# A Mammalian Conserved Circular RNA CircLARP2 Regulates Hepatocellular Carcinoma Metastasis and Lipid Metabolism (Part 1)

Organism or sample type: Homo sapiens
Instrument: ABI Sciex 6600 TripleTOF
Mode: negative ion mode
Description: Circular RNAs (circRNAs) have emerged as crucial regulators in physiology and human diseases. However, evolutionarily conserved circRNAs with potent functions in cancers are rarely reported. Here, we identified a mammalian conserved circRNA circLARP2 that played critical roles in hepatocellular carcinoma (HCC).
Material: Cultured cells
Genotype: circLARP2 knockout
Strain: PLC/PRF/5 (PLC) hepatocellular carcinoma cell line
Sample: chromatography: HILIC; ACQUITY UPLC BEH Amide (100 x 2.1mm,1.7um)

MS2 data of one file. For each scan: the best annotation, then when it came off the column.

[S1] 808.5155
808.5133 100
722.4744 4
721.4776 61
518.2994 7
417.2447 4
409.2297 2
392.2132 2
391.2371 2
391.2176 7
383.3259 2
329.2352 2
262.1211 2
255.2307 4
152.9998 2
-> C44H75NO10P-; most likely C44H76NO10P as [M-H]-. No structure assigned. tR 196 s.
Annotated peaks: m/z 255.2307 C16H31O2-; m/z 417.2447 C28H33O3-; m/z 721.4776 C41H70O8P-; m/z 722.4744 C40H69NO8P-; m/z 808.5133 precursor

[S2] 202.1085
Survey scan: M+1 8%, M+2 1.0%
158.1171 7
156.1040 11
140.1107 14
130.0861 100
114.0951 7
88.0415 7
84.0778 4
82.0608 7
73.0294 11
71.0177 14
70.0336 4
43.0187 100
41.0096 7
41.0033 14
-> The ion is C9H16NO4-. Class: Carboxylic acids and derivatives. tR 203 s.
Annotated peaks: m/z 41.0033 C2HO-; m/z 43.0187 C2H3O-; m/z 73.0294 C3H5O2-; m/z 88.0415 C3H6NO2-; m/z 130.0861 C6H12NO2-; m/z 156.1040 C8H14NO2-; m/z 158.1171 C8H16NO2-

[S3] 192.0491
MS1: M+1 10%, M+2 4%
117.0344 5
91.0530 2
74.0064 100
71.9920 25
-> C10H10NOS-; most likely C10H11NOS as [M-H]-. No structure assigned. tR 153 s.
Ranked candidates for C10H11NOS [M-H]-: N-ethanethioyl-2-phenylacetamide, CC(=S)NC(=O)Cc1ccccc1 0.20; O=C(Cc1ccccc1)NC=CS (in silico) 0.10; not listed 0.70
Annotated peaks: m/z 71.9920 C2H2NS-; m/z 74.0064 C2H4NS-; m/z 117.0344 C8H5O-

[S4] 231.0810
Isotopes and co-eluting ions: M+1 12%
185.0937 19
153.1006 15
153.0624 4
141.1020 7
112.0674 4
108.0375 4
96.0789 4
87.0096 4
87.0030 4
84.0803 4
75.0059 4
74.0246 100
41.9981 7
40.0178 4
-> C9H15N2O3S-; most likely C9H16N2O3S as [M-H]-. No structure assigned. Class: Carboxylic acids and derivatives. tR 194 s.
Ranked candidates for C9H16N2O3S [M-H]-: CCCC1NC(C(=O)NCC(=O)O)CS1 (in silico) 0.09; CC(C)C1NC(C(=O)NCC(=O)O)CS1 (in silico) 0.05; CC1NC(C(=O)NCC(=O)O)C(C)(C)S1 (in silico) 0.03; not listed 0.83
Annotated peaks: m/z 41.9981 CNO-; m/z 74.0246 C2H4NO2-; m/z 141.1020 C7H13N2O-; m/z 185.0937 C8H13N2O3-

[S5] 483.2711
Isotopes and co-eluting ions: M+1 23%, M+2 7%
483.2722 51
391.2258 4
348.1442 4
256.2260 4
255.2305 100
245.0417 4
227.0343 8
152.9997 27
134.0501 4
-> C22H45O9P, [M-H]-: LPG 16:0 or an isomer (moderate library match). tR 176 s.
Annotated peaks: m/z 245.0417 C6H14O8P-; m/z 255.2305 C16H31O2-; m/z 483.2722 precursor

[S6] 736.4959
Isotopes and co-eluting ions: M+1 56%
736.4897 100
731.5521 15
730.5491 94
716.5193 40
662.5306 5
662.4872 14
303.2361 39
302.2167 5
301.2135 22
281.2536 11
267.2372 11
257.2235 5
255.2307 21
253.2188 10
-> Level 3: PE 36:5 | C41H72NO8P | [M-H]-. tR 146 s.
Annotated peaks: m/z 253.2188 C16H29O2-; m/z 255.2307 C16H31O2-; m/z 662.4872 C39H69NO5P-; m/z 736.4897 precursor

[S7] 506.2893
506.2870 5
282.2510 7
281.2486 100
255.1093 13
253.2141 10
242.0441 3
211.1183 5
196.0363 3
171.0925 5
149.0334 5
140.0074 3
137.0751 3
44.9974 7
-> C24H45NO8P-; most likely C24H46NO8P as [M-H]-. No structure assigned. tR 168 s.
Ranked candidates for C24H46NO8P [M-H]-: CCCCCCCCC=CCCCCCCCC(=O)OCC(COP(=O)(O)OCCN)OC=O (in silico) 0.15; CCCCCCCCC=CCCCCCCCC(=O)OC(COC=O)COP(=O)(O)OCCN (in silico) 0.08; not listed 0.77
Annotated peaks: m/z 44.9974 CHO2-; m/z 281.2486 C18H33O2-; m/z 506.2870 precursor

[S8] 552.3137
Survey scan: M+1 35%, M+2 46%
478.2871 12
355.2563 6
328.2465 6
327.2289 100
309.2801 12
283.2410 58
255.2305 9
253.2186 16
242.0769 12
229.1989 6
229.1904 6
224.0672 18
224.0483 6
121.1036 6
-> C29H47NO7P-; most likely C29H48NO7P as [M-H]-. No structure assigned. tR 184 s.
Ranked candidates for C29H48NO7P [M-H]-: CCC=CCC=CCC=CCC=CCC=CCC=CCCC(=O)OCC(O)COP(=O)(O)OCCN(C)C (in silico) 0.13; not listed 0.87
Annotated peaks: m/z 224.0672 C7H15NO5P-; m/z 253.2186 C16H29O2-; m/z 255.2305 C16H31O2-; m/z 283.2410 C21H31-; m/z 309.2801 C20H37O2-; m/z 327.2289 C15H36O5P-; m/z 328.2465 C18H34NO4-

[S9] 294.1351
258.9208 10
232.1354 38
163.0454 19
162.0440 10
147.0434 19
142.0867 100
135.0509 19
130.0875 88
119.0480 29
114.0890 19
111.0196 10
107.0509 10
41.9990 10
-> C15H20NO5-; most likely C15H21NO5 as [M-H]-. No structure assigned. tR 193 s.
Ranked candidates for C15H21NO5 [M-H]-: CC(C)CC(NC(Cc1ccc(O)cc1)C(=O)O)C(=O)O 0.11; CCC(C)C(NC(Cc1ccc(O)cc1)C(=O)O)C(=O)O 0.05; not listed 0.84
Annotated peaks: m/z 41.9990 CNO-; m/z 107.0509 C7H7O-; m/z 130.0875 C6H12NO2-; m/z 142.0867 C7H12NO2-; m/z 232.1354 C14H18NO2-

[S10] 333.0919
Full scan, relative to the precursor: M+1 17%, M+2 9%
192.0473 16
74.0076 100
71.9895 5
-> [M-H]- of C16H18N2O4S: Penicillin G, CC1(C)SC2C(NC(=O)Cc3ccccc3)C(=O)N2C1C(=O)O, or an isomer much like it. Class: Peptidomimetics. tR 155 s.
Ranked candidates for C16H18N2O4S [M-H]-: Penicillin G, CC1(C)SC2C(NC(=O)Cc3ccccc3)C(=O)N2C1C(=O)O 0.91; not listed 0.09
Annotated peaks: m/z 74.0076 C2H4NS-; m/z 192.0473 C10H10NOS-

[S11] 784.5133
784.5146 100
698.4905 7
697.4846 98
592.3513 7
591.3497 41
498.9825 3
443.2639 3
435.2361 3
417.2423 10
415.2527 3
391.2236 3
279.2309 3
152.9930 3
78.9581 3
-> C42H75NO10P-; most likely C42H76NO10P as [M-H]-. No structure assigned. tR 198 s.

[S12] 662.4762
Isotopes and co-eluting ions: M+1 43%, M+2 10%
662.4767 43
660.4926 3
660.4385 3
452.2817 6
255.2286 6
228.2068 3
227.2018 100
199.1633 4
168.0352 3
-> C35H69NO8P-; most likely C35H70NO8P as [M-H]-. No structure assigned. Class: Glycerophospholipids. tR 150 s.
Annotated peaks: m/z 227.2018 C14H27O2-; m/z 452.2817 C21H43NO7P-; m/z 662.4767 precursor

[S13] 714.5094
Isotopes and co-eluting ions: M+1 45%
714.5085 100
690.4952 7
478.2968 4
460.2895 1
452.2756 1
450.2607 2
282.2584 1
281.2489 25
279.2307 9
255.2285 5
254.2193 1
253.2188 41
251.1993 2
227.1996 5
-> The ion is C39H73NO8P-. Class: Glycerophospholipids. tR 148 s.
Annotated peaks: m/z 227.1996 C14H27O2-; m/z 253.2188 C16H29O2-; m/z 279.2307 C18H31O2-; m/z 281.2489 C18H33O2-; m/z 450.2607 C21H41NO7P-; m/z 478.2968 C23H45NO7P-; m/z 714.5085 precursor

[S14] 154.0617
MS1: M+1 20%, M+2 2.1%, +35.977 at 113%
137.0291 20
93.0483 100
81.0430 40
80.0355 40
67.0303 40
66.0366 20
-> Level 2: histidine | C6H9N3O2 | [M-H]- | NC(Cc1cnc[nH]1)C(=O)O. tR 179 s.
Annotated peaks: m/z 67.0303 C3H3N2-

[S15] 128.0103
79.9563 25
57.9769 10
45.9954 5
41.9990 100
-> The ion is C3H2N3O3-. tR 153 s.
Annotated peaks: m/z 41.9990 CNO-

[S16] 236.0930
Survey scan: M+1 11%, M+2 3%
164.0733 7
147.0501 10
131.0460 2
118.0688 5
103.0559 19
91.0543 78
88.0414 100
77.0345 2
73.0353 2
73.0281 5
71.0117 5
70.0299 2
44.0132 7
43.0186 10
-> C12H15NO4, seen as [M-H]-. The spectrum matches N-lactoyl-phenylalanine, CC(O)C(=O)NC(Cc1ccccc1)C(=O)O (MSI level 2). tR 165 s.
Annotated peaks: m/z 43.0186 C2H3O-; m/z 44.0132 CH2NO-; m/z 73.0281 C3H5O2-; m/z 88.0414 C3H6NO2-; m/z 91.0543 C7H7- (*Cc1ccccc1); m/z 103.0559 C8H7-

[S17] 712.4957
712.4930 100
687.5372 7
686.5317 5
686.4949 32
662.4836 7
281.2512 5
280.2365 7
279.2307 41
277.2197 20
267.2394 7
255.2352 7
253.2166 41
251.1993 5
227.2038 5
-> phosphatidylethanolamine; PE 16:1_18:2; C39H72NO8P; [M-H]-. Double-bond positions are not determined. tR 148 s.
Annotated peaks: m/z 251.1993 C16H27O2-; m/z 253.2166 C16H29O2-; m/z 279.2307 C18H31O2-; m/z 712.4930 precursor

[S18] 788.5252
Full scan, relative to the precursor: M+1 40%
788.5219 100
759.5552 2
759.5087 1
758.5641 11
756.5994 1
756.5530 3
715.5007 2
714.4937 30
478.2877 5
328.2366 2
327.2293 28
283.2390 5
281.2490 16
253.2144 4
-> Lipid: PE 18:1_22:6 (C45H76NO8P, [M-H]-). tR 144 s.
Annotated peaks: m/z 281.2490 C18H33O2-; m/z 327.2293 C15H36O5P-; m/z 788.5219 precursor

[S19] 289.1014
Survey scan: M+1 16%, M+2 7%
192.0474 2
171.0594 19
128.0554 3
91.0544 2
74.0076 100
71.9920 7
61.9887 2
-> C15H17N2O2S-; most likely C15H18N2O2S as [M-H]-. No structure assigned. tR 153 s.
Ranked candidates for C15H18N2O2S [M-H]-: CC1(C)CN2C(=O)C(NC(=O)Cc3ccccc3)C2S1 (in silico) 0.20; not listed 0.80
Annotated peaks: m/z 71.9920 C2H2NS-; m/z 74.0076 C2H4NS-; m/z 171.0594 C7H11N2OS-

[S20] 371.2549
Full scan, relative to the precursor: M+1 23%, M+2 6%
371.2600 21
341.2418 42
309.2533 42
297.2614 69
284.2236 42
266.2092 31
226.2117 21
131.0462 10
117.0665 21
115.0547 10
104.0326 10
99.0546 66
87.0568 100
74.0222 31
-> C19H35N2O5-; most likely C19H36N2O5 as [M-H]-. No structure assigned. tR 186 s.
Ranked candidates for C19H36N2O5 [M-H]-: CCCCCCCCCCCCCC(=O)NCC(=O)NC(CO)C(=O)O 0.53; CC(C)CCCCCCCCCCC(=O)NCC(=O)NC(CO)C(=O)O (in silico) 0.04; not listed 0.43
Annotated peaks: m/z 87.0568 C3H7N2O-; m/z 115.0547 C9H7-; m/z 117.0665 C4H9N2O2-; m/z 131.0462 C4H7N2O3-; m/z 284.2236 C16H30NO3-; m/z 309.2533 C18H33N2O2-; m/z 341.2418 C18H33N2O4-

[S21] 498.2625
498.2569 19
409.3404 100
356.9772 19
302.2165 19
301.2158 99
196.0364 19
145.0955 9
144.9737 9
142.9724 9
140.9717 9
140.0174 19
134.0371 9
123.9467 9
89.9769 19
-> Level 3: LPE 20:5 | C25H42NO7P | [M-H]-. tR 193 s.
Annotated peaks: m/z 196.0364 C5H11NO5P-; m/z 301.2158 C20H29O2-; m/z 498.2569 precursor

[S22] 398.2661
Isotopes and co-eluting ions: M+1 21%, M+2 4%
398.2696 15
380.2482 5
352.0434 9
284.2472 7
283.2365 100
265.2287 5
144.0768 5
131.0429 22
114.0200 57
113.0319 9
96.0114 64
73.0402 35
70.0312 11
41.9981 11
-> The ion is C20H36N3O5-. tR 202 s.
Annotated peaks: m/z 41.9981 CNO-; m/z 73.0402 C2H5N2O-; m/z 114.0200 C4H4NO3-; m/z 144.0768 C5H10N3O2-; m/z 265.2287 C16H29N2O-; m/z 283.2365 C16H31N2O2-; m/z 398.2696 precursor

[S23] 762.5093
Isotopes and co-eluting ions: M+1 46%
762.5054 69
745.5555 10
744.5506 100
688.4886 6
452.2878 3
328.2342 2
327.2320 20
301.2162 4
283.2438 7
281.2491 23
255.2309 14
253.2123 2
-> phosphatidylethanolamine; PE 16:0_22:6; C43H74NO8P; [M-H]-. Chain lengths come from the fragments; sn-positions and double-bond positions are open. tR 145 s.
Annotated peaks: m/z 255.2309 C16H31O2-; m/z 281.2491 C18H33O2-; m/z 283.2438 C21H31-; m/z 762.5054 precursor

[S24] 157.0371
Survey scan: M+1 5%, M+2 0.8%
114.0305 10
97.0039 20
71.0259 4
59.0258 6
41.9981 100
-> Neutral formula C4H6N4O3 ([M-H]-); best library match Allantoin, SMILES C(N)(=O)NC1NC(=O)NC1=O. tR 182 s.
Annotated peaks: m/z 41.9981 CNO- cyanate; m/z 71.0259 C2H3N2O-; m/z 97.0039 C3HN2O2-; m/z 114.0305 C3H4N3O2-

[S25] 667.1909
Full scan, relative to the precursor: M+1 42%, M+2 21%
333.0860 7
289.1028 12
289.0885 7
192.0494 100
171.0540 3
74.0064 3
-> The ion is C32H35N4O8S2-. Class: Peptidomimetics. tR 154 s.
Ranked candidates for C16H18N2O4S [2M-H]-: Penicillin G, CC1(C)SC2C(NC(=O)Cc3ccccc3)C(=O)N2C1C(=O)O 0.30; benzylpenillic acid, CC1(C)SC2C(C(=O)O)N=C(Cc3ccccc3)N2C1C(=O)O 0.03; not listed 0.67

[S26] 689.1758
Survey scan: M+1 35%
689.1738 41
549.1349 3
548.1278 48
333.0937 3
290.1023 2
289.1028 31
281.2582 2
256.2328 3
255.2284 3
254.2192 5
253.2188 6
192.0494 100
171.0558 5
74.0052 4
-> The ion is C32H34N4NaO8S2-. This ion alone may not settle the call. tR 154 s.
